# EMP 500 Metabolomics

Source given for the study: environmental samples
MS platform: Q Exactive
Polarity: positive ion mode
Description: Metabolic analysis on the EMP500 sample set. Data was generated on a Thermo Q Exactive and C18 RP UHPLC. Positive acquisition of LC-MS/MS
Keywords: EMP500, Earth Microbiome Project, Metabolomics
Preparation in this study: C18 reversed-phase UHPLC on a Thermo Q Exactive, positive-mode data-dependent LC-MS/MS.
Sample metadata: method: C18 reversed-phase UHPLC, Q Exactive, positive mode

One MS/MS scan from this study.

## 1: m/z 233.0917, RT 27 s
#1 233.092 | 100 "C12H13N2O3+ (precursor)"
#2 171.092 | 97 "C11H11N2+ (CH2O3 lost)"
#3 187.087 | 36 "C11H11N2O+ (CH2O2 lost)"
#4 164.920 | 21
#5 210.953 | 19
#6 84.960 | 16
#7 80.948 | 16
#8 132.066 | 12
#9 215.089 | 11
#10 81.034 | 10 "C5H5O+"
ID: The ion is C12H13N2O3+. Estimated probability 0.99.
